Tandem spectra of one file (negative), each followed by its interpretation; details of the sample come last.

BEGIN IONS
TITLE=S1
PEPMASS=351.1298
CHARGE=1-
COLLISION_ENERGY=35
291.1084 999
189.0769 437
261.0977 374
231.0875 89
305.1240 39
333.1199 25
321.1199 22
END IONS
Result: The ion is C14H23O10-. Elutes at 31.3 min.
Peak formulas, by exact mass: 291.1084 C12H19O8- (C2H4O2 lost); 261.0977 C11H17O7- (C3H6O3 lost); 231.0875 C10H15O6- (C4H8O4 lost); 189.0769 C8H13O5- (C6H10O5 lost)

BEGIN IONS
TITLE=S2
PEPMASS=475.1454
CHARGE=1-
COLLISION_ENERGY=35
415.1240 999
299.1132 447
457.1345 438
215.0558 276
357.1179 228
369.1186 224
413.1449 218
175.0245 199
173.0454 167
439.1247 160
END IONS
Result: The ion is C20H27O13-. Class: Organooxygen compounds. Elutes at 31.4 min.
Peak formulas, by exact mass: 457.1345 C20H25O12- (H2O lost); 439.1247 C20H23O11- (2 H2O lost); 415.1240 C18H23O11- (C2H4O2 lost); 413.1449 C19H25O10- (CH2O3 lost); 369.1186 C17H21O9- (C3H6O4 lost); 357.1179 C16H21O9- (C4H6O4 lost); 299.1132 C14H19O7- (C6H8O6 lost); 215.0558 C9H11O6-; 175.0245 C6H7O6-; 173.0454 C7H9O5-

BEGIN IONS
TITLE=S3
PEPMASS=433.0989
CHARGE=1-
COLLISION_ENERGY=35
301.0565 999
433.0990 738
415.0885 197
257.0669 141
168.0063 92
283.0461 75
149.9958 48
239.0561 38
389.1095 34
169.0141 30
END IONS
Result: Likely formula C17H22O13 ([M-H]-, ion C17H21O13-). Elutes at 31.4 min.
Peak formulas, by exact mass: 433.0990 C17H21O13- precursor; 415.0885 C17H19O12- (H2O lost); 301.0565 C12H13O9- (C5H8O4 lost); 283.0461 C12H11O8- (C5H10O5 lost); 257.0669 C11H13O7- (C6H8O6 lost)

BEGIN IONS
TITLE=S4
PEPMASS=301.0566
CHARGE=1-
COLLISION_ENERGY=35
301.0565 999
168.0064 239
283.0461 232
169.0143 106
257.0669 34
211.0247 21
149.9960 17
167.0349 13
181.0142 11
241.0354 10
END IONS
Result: Likely formula C12H14O9 ([M-H]-, ion C12H13O9-). Class: Organooxygen compounds. Elutes at 31.7 min.
Structure candidates for C12H14O9 [M-H]-, most likely first: O=C(O)c1cc(OC2OCC(O)C(O)C2O)cc(O)c1O (in silico) (0.09); O=C(O)c1c(O)ccc(OC2OCC(O)C(O)C2O)c1O (in silico) (0.03); other (0.88)
Peak formulas, by exact mass: 301.0565 C12H13O9- precursor; 283.0461 C12H11O8- (H2O lost); 257.0669 C11H13O7- (CO2 lost); 241.0354 C10H9O7- (C2H4O2 lost); 211.0247 C9H7O6- (C3H6O3 lost); 181.0142 C8H5O5- (C4H8O4 lost); 169.0143 C7H5O5- (C5H8O4 lost); 168.0064 C7H4O5-•; 167.0349 C8H7O4- (C4H6O5 lost)

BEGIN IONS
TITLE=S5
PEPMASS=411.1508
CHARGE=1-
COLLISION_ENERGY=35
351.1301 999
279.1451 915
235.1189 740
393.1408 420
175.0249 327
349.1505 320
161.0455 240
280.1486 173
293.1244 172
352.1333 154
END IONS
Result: The ion is C16H27O12-. Elutes at 31.8 min.
Peak formulas, by exact mass: 393.1408 C16H25O11- (H2O lost); 351.1301 C14H23O10- (C2H4O2 lost); 349.1505 C15H25O9- (CH2O3 lost); 293.1244 C12H21O8- (C4H6O4 lost); 279.1451 C12H23O7- (C4H4O5 lost); 235.1189 C10H19O6- (C6H8O6 lost); 175.0249 C6H7O6-; 161.0455 C6H9O5-

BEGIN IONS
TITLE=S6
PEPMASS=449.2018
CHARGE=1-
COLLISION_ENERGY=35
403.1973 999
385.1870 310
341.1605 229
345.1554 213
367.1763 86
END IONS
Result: Best ion formula, uncertain: C20H33O11-. Elutes at 32.0 min.
Peak formulas, by exact mass: 403.1973 C19H31O9- (CH2O2 lost); 385.1870 C19H29O8- (CH2O2 + H2O lost); 367.1763 C19H27O7- (CH6O4 lost); 345.1554 C16H25O8- (C4H8O3 lost); 341.1605 C17H25O7- (C3H8O4 lost)

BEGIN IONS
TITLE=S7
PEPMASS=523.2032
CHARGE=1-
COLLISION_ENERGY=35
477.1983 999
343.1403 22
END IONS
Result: The ion is C22H35O14-. Elutes at 32.6 min.
Peak formulas, by exact mass: 477.1983 C21H33O12- (CH2O2 lost)

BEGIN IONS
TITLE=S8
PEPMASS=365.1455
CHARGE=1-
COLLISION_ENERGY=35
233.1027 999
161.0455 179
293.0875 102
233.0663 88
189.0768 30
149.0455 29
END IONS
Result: Likely formula C15H26O10 ([M-H]-, ion C15H25O10-). Elutes at 32.7 min.
Peak formulas, by exact mass: 293.0875 C11H17O9- (C4H8O lost); 233.1027 C10H17O6- (C5H8O4 lost); 233.0663 C9H13O7- (C6H12O3 lost); 161.0455 C6H9O5-

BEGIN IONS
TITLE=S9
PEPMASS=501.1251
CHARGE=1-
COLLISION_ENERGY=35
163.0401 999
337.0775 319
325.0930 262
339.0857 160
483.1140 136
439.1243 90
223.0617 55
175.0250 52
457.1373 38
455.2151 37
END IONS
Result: The ion is C21H25O14-. Elutes at 33.4 min.
Peak formulas, by exact mass: 483.1140 C21H23O13- (H2O lost); 439.1243 C20H23O11- (CH2O3 lost); 337.0775 C12H17O11- (C9H8O3 lost); 325.0930 C15H17O8- (C6H8O6 lost); 223.0617 C11H11O5-; 175.0250 C6H7O6-; 163.0401 C9H7O3-

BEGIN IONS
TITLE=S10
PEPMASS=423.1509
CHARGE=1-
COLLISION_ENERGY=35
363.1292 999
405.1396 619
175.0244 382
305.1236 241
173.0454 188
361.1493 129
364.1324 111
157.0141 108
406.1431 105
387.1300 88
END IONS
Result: The ion is C17H27O12-. Elutes at 33.5 min.
Peak formulas, by exact mass: 405.1396 C17H25O11- (H2O lost); 387.1300 C17H23O10- (2 H2O lost); 363.1292 C15H23O10- (C2H4O2 lost); 361.1493 C16H25O9- (CH2O3 lost); 305.1236 C13H21O8- (C4H6O4 lost); 175.0244 C6H7O6-; 173.0454 C7H9O5-; 157.0141 C6H5O5-

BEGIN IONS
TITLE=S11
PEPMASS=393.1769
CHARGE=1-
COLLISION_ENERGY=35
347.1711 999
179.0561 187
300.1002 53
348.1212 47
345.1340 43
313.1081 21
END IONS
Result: The ion is C17H29O10-. Elutes at 33.8 min.
Peak formulas, by exact mass: 347.1711 C16H27O8- (CH2O2 lost); 179.0561 C6H11O6-

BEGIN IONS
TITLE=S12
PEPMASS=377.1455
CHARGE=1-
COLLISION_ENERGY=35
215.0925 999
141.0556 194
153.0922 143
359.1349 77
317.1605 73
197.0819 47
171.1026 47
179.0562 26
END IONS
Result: Likely formula C16H26O10 ([M-H]-, ion C16H25O10-). Elutes at 33.8 min.
Peak formulas, by exact mass: 359.1349 C16H23O9- (H2O lost); 215.0925 C10H15O5- (C6H10O5 lost); 197.0819 C10H13O4- (C6H12O6 lost); 171.1026 C9H15O3-; 153.0922 C9H13O2-; 141.0556 C7H9O3-

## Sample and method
Listed for the study as a whole: Petroselinum crispum, blank sample
Mass spectrometer: LTQ-FT (Thermo Fisher Scientific)
Sample: cultivar: Paramount; organism: Petroselinum crispum; tissue: shoot; treatment: greenhouse grown, 15N labeled
Study: LC-MS analysis of parsley
